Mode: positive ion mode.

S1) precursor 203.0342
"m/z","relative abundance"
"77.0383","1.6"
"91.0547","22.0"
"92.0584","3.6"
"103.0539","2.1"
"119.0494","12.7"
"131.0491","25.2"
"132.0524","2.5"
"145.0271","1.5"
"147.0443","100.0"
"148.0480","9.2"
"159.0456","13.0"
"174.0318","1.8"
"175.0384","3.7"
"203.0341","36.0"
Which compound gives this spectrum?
Ion formula C11H7O4+; adduct and structure open. Estimated probability 1.00. Elutes at 338 s.
Peak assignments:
- m/z 119.0494 C8H7O+ (loss of C3O3)
- m/z 131.0491 C9H7O+ (loss of C2O3)
- m/z 147.0443 C9H7O2+ (loss of C2O2)
- m/z 203.0341 C11H7O4+ (precursor)

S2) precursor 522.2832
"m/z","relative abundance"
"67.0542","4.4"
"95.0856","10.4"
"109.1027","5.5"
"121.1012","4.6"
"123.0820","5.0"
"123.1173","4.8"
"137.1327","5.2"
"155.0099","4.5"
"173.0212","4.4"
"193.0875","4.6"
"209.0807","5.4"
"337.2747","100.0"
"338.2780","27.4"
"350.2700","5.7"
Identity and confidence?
Ion formula C24H45NO9P+; adduct and structure open. Estimated probability 0.99. Elutes at 393 s.
Peak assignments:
- m/z 67.0542 C5H7+
- m/z 95.0856 C7H11+
- m/z 121.1012 C9H13+
- m/z 123.1173 C9H15+
- m/z 137.1327 C10H17+
- m/z 155.0099 C3H8O5P+
- m/z 173.0212 C3H10O6P+
- m/z 209.0807 C11H13O4+
- m/z 337.2747 C21H37O3+
- m/z 350.2700 C21H36NO3+

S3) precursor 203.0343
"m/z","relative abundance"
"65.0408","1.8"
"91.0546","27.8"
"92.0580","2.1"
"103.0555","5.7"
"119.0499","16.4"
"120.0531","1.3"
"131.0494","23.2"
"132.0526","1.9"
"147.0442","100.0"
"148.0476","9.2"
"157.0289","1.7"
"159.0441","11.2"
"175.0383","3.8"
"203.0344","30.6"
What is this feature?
Ion formula C11H7O4+; adduct and structure open. Estimated probability 1.00. Elutes at 396 s.
Peak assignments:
- m/z 119.0499 C8H7O+ (loss of C3O3)
- m/z 131.0494 C9H7O+ (loss of C2O3)
- m/z 147.0442 C9H7O2+ (loss of C2O2)
- m/z 159.0441 C10H7O2+ (loss of CO2)
- m/z 203.0344 C11H7O4+ (precursor)

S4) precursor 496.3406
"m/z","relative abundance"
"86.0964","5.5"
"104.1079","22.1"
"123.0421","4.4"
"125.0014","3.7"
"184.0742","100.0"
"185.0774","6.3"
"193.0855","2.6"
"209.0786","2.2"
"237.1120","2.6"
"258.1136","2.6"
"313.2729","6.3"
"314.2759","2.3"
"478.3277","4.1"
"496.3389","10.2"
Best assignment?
Lipid: LPC 16:0 (C24H50NO7P, [M+H]+). The spectrum gives chain length, not branching or attachment site. Elutes at 422 s.
Peak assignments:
- m/z 86.0964 C5H12N+
- m/z 104.1079 C5H14NO+
- m/z 184.0742 C5H15NO4P+
- m/z 496.3389 C24H51NO7P+ (precursor)

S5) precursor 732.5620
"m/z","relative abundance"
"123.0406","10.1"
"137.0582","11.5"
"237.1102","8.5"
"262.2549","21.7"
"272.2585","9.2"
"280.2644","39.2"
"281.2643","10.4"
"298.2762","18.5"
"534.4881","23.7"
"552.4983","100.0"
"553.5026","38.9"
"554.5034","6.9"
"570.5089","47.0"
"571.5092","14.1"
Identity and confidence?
C40H78NO10+; most likely C40H77NO10 as [M+H]+. No structure assigned. Estimated probability 0.93. Elutes at 571 s.
Peak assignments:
- m/z 272.2585 C16H34NO2+
- m/z 280.2644 C18H34NO+
- m/z 534.4881 C34H64NO3+
- m/z 552.4983 C34H66NO4+
- m/z 570.5089 C34H68NO5+

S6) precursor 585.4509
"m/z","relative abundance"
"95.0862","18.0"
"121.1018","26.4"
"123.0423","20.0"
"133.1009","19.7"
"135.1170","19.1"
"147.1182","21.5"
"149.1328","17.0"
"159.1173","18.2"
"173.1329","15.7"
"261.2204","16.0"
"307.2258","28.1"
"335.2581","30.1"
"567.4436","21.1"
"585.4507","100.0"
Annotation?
Ion formula probably C37H61O5+. Elutes at 579 s.
Peak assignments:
- m/z 95.0862 C7H11+
- m/z 121.1018 C9H13+
- m/z 133.1009 C10H13+
- m/z 135.1170 C10H15+
- m/z 149.1328 C11H17+
- m/z 159.1173 C12H15+
- m/z 173.1329 C13H17+
- m/z 335.2581 C21H35O3+
- m/z 567.4436 C37H59O4+ (loss of H2O)
- m/z 585.4507 C37H61O5+ (precursor)

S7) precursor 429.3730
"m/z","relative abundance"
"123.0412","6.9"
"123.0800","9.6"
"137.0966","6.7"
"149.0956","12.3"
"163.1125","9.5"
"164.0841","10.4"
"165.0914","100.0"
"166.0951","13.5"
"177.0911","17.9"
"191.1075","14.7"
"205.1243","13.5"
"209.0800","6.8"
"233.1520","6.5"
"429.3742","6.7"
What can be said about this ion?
Ion formula C29H49O2+; adduct and structure open. Estimated probability 0.99. Elutes at 659 s.
Peak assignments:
- m/z 123.0800 C8H11O+
- m/z 137.0966 C9H13O+
- m/z 149.0956 C10H13O+
- m/z 163.1125 C11H15O+
- m/z 164.0841 C10H12O2+•
- m/z 165.0914 C10H13O2+
- m/z 177.0911 C11H13O2+
- m/z 191.1075 C12H15O2+
- m/z 429.3742 C29H49O2+ (precursor)

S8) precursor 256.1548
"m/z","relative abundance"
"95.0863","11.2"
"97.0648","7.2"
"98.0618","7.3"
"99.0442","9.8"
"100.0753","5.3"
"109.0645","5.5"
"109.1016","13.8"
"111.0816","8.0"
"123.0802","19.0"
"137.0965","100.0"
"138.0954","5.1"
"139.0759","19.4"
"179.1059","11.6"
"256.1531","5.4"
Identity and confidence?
Ion formula C13H22NO4+; adduct and structure open. Estimated probability 0.97. Elutes at 676 s.
Peak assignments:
- m/z 95.0863 C7H11+
- m/z 97.0648 C6H9O+
- m/z 99.0442 C5H7O2+
- m/z 100.0753 C5H10NO+
- m/z 109.0645 C7H9O+
- m/z 109.1016 C8H13+
- m/z 111.0816 C7H11O+
- m/z 123.0802 C8H11O+
- m/z 137.0965 C9H13O+
- m/z 139.0759 C8H11O2+
- m/z 256.1531 C13H22NO4+ (precursor)

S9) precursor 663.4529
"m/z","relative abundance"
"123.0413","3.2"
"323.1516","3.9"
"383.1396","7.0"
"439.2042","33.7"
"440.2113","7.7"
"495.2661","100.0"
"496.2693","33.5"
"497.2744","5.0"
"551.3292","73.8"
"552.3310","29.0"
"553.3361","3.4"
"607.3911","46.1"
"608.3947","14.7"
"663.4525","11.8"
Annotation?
Neutral formula C42H63O4P ([M+H]+); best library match Tris(2,4-di-tert-butylphenyl)phosphate, SMILES CC(C)(C)c1ccc(OP(=O)(Oc2ccc(C(C)(C)C)cc2C(C)(C)C)Oc2ccc(C(C)(C)C)cc2C(C)(C)C)c(C(C)(C)C)c1. Elutes at 690 s.
Peak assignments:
- m/z 439.2042 C26H32O4P+
- m/z 495.2661 C30H40O4P+
- m/z 551.3292 C34H48O4P+
- m/z 607.3911 C38H56O4P+ (loss of C4H8)
- m/z 663.4525 C42H64O4P+ (precursor)

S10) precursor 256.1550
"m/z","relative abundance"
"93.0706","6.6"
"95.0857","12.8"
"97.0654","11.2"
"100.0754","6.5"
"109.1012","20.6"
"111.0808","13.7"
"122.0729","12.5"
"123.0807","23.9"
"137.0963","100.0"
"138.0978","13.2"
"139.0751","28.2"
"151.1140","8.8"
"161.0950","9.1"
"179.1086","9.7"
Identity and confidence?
Ion formula C13H22NO4+; adduct and structure open. Estimated probability 0.97. Elutes at 707 s.
Peak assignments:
- m/z 93.0706 C7H9+
- m/z 95.0857 C7H11+
- m/z 97.0654 C6H9O+
- m/z 100.0754 C5H10NO+
- m/z 109.1012 C8H13+
- m/z 111.0808 C7H11O+
- m/z 122.0729 C8H10O+•
- m/z 123.0807 C8H11O+
- m/z 137.0963 C9H13O+
- m/z 139.0751 C8H11O2+

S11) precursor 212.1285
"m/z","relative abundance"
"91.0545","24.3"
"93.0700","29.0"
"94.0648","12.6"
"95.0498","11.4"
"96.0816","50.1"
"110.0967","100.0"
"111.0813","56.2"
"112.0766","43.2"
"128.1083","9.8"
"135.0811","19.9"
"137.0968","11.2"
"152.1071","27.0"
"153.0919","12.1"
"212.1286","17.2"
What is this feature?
Ion formula C11H18NO3+; adduct and structure open. Estimated probability 0.99. Elutes at 789 s.
Peak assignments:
- m/z 91.0545 C7H7+
- m/z 93.0700 C7H9+
- m/z 94.0648 C6H8N+
- m/z 95.0498 C6H7O+
- m/z 96.0816 C6H10N+
- m/z 110.0967 C7H12N+
- m/z 111.0813 C7H11O+
- m/z 112.0766 C6H10NO+
- m/z 135.0811 C9H11O+ (loss of C2H7NO2)
- m/z 137.0968 C9H13O+ (loss of C2H5NO2)
- m/z 152.1071 C9H14NO+ (loss of C2H4O2)
- m/z 153.0919 C9H13O2+ (loss of C2H5NO)
- m/z 212.1286 C11H18NO3+ (precursor)

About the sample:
Source given for the study: food metagenome
MS platform: maXis
Preparation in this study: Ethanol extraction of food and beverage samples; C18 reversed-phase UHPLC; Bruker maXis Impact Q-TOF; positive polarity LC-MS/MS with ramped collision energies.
Extract: ethanol
Method: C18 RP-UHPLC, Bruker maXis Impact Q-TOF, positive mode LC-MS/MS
Material: food and beverage
Title: Global Foodomics dataset 3500
Tags: food
Accession: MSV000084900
